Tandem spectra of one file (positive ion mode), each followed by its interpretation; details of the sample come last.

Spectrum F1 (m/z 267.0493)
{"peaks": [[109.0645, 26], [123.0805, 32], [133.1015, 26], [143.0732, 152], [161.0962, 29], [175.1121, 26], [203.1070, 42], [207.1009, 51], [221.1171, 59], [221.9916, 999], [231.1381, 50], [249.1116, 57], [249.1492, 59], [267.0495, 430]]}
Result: C12H16BrN2+; most likely C12H15BrN2 as [M+H]+. No structure assigned. Estimated probability 0.96. Observed at 5.3 min.
Peaks:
143.0732: C10H9N+•
221.9916: C10H9BrN+
267.0495: precursor

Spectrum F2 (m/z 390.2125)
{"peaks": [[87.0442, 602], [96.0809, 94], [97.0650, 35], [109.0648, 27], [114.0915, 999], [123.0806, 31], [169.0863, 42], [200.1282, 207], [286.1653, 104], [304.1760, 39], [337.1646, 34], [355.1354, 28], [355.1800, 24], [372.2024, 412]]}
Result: Ion formula C18H32NO8+; adduct and structure open. Estimated probability 0.97. Observed at 5.3 min.
Peaks:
87.0442: C4H7O2+
96.0809: C6H10N+
114.0915: C6H12NO+
169.0863: C9H13O3+
200.1282: C10H18NO3+
286.1653: C14H24NO5+
372.2024: C18H30NO7+

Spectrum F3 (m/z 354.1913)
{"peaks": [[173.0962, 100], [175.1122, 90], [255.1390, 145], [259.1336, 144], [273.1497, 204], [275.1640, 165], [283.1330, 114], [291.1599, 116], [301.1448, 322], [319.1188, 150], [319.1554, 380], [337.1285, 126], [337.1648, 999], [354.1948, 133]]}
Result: C18H28NO6+; most likely C18H24O6 as [M+NH4]+. No structure assigned. Estimated probability 1.00. Observed at 5.3 min.
Peaks:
173.0962: C12H13O+
175.1122: C12H15O+
255.1390: C17H19O2+
259.1336: C16H19O3+
273.1497: C17H21O3+
275.1640: C17H23O3+
283.1330: C18H19O3+
291.1599: C17H23O4+
301.1448: C18H21O4+
337.1648: C18H25O6+
354.1948: precursor

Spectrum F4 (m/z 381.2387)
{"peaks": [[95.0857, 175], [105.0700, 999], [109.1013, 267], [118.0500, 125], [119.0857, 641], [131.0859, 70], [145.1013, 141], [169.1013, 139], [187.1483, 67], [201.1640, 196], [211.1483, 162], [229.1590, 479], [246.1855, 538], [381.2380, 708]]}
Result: Ion C20H33N2O5+; neutral C20H32N2O5, RDBE 6; structure open. Observed at 5.3 min.
Peaks:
95.0857: C7H11+
105.0700: C8H9+
109.1013: C8H13+
118.0500: C4H8NO3+
119.0857: C9H11+
131.0859: C10H11+
145.1013: C11H13+
169.1013: C13H13+
187.1483: C14H19+
201.1640: C15H21+
229.1590: C16H21O+
246.1855: C16H24NO+
381.2380: precursor

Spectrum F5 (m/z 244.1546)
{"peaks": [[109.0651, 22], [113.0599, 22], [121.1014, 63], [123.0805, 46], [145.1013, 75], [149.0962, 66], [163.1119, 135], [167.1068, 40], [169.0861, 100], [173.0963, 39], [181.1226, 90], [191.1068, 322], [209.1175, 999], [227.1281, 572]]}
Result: Ion formula C12H22NO4+; adduct and structure open. Estimated probability 1.00. Observed at 5.3 min.
Peaks:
121.1014: C9H13+
123.0805: C8H11O+
145.1013: C11H13+
149.0962: C10H13O+
163.1119: C11H15O+
169.0861: C9H13O3+
181.1226: C11H17O2+
191.1068: C12H15O2+
209.1175: C12H17O3+
227.1281: C12H19O4+

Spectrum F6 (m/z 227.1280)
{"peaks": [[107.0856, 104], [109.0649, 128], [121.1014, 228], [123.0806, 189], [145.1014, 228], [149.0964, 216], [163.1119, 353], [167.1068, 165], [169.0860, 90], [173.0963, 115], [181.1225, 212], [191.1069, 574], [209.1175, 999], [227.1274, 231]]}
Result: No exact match. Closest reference: 3-Butylidene-6,7-dihydroxy-4,5,6,7-tetrahydro-2-benzofuran-1(3H)-one, CCC=Cc1oc(O)c2c1CCC(O)C2O ([M+H]+ 225.1121), shifted by +2.0157 (+H2). 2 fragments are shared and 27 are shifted. Ion C12H19O4+, neutral C12H18O4. The scaffold is a hypothesis. Co-elutes with F5, which gives this ion as a fragment: possibly formed in the source. Observed at 5.3 min.
Peaks:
107.0856: C8H11+
109.0649: C7H9O+
121.1014: C9H13+
123.0806: C8H11O+
145.1014: C11H13+
149.0964: C10H13O+
163.1119: C11H15O+
167.1068: C10H15O2+
181.1225: C11H17O2+
191.1069: C12H15O2+
209.1175: C12H17O3+
227.1274: precursor

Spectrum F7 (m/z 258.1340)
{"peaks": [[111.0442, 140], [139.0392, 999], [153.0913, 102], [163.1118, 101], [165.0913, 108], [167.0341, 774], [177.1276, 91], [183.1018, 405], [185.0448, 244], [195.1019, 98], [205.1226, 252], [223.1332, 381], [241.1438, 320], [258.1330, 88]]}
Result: C12H20NO5+; most likely C12H16O5 as [M+NH4]+. No structure assigned. Estimated probability 0.93. Observed at 5.4 min.
Peaks:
111.0442: C6H7O2+
139.0392: C7H7O3+
153.0913: C9H13O2+
163.1118: C11H15O+
165.0913: C10H13O2+
183.1018: C10H15O3+
185.0448: C8H9O5+
195.1019: C11H15O3+
258.1330: precursor

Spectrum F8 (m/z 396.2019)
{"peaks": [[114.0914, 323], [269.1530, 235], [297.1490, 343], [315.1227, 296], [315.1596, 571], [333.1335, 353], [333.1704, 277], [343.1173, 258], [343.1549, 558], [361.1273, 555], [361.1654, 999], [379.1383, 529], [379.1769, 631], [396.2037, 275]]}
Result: Ion formula C20H30NO7+; adduct and structure open. Estimated probability 1.00. Observed at 5.4 min.
Peaks:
269.1530: C18H21O2+
297.1490: C19H21O3+
315.1227: C18H19O5+
315.1596: C19H23O4+
333.1335: C18H21O6+
333.1704: C19H25O5+
343.1549: C20H23O5+
361.1654: C20H25O6+
396.2037: precursor

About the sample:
Source given for the study: environmental samples
Acquired on: Q Exactive
This injection: setting: pier surface seawater; extract: solid phase extraction (PPL); material: surface seawater dissolved organic matter
Study: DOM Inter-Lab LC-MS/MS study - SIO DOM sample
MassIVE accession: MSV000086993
